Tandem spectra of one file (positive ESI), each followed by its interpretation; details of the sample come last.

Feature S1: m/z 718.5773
VS (over 70%) at m/z 184.0736.
M (10 to 30%) at m/z 185.0791 / 718.5672 [C40H81NO7P+ (precursor)].
W (up to 10%) at m/z 337.2705 / 86.0941 / 312.8176 / 482.3488 / 128.0518 / 449.2877 / 715.3785 / 288.2039 / 571.4176 / 483.3583 / 313.2678 / 160.0346 / 314.3419 [C20H44NO+] / 87.0912 / 456.8958 / 458.2268 / 577.5216 [C37H69O4+] / 578.5190 / 280.2777 / 340.3074 / 368.8365 / 402.1970 / 337.1026 / 410.8786 / 447.2968 / 183.0294 / 278.8618 / 580.5203 / 549.5066 / 554.2466 / 109.0979 / 184.0150 / 446.8597.
Annotation: Level 3: PC O-32:1 | C40H80NO7P | [M+H]+. It comes off at 524 s.

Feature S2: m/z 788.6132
VS (over 70%) at m/z 184.0729.
M (10 to 30%) at m/z 185.0761 / 104.1087 / 478.8282 / 402.9231 / 605.5425 / 80.9497 / 370.9625 / 177.1130 / 409.9606 / 285.8432 / 693.7716 / 781.3832 / 117.0104 / 285.2755 / 529.2857 / 723.5371 / 297.2646 / 206.8891 / 722.5477 [C42H77NO6P+] / 733.5101 / 729.4771 / 98.9809 / 133.0899 / 137.1288 / 139.0185 / 167.9668 / 786.6108 / 125.0686 / 125.0841 / 226.9455 / 458.9720 / 729.3451 / 226.9871 / 248.9723 / 607.3930.
Annotation: PC 36:1, C44H86NO8P, [M+H]+; phosphatidylcholine by its class-specific fragments. It comes off at 653 s.

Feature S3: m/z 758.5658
VS (over 70%) at m/z 184.0734.
M (10 to 30%) at m/z 186.0810 / 185.0778.
W (up to 10%) at m/z 86.0977 / 98.9848 [H4O4P+] / 500.3100 [C26H47NO6P+] / 185.9861 / 168.0593 / 124.9990 [C2H6O4P+] / 273.9077 / 159.0578 / 187.0775 / 740.6495 / 92.0824 / 313.2782 / 680.7010 / 226.9449 / 185.8695 / 540.8175 / 671.5827 / 314.2818 / 392.2799 / 579.6822 / 128.8538 / 485.2917 / 519.3077 / 158.9600 / 186.1027 / 609.6874 / 167.0455 / 424.2302 / 183.9637 / 594.7550 / 616.5639 / 104.1066 / 340.2926.
Annotation: PC 34:2, C42H80NO8P, [M+H]+; phosphatidylcholine by its class-specific fragments. It comes off at 800 s.

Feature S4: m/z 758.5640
VS (over 70%) at m/z 184.0722.
M (10 to 30%) at m/z 264.8493 / 53.0180.
W (up to 10%) at m/z 255.1515 / 474.7950 / 547.9229 / 124.9973 / 186.0757 / 439.8192 / 135.0000 / 216.9270 / 254.8658 / 551.5118 / 271.2394 / 526.0018 / 203.1233 / 378.8216 / 521.4090 [C32H58O3P+] / 756.5765 / 621.0638 / 400.9976 / 691.5157 / 489.1442 / 578.9452 / 623.4391 / 522.6607 / 226.9658 / 362.9159 / 453.8878 / 476.9893 / 758.5728 [C42H81NO8P+ (precursor)] / 257.0953 / 185.0735 / 191.1287 [C9H19O4+] / 226.9432 / 494.3459.
Annotation: Level 3: PC 34:2 | C42H80NO8P | [M+H]+. It comes off at 660 s.

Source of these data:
Source: Homo sapiens
MS platform: maXis
Sample metadata: material: sputum; method: C18 reversed-phase, positive ESI, maXis qTOF
Study: Cross Sectional CF Sputum Samples
Accession: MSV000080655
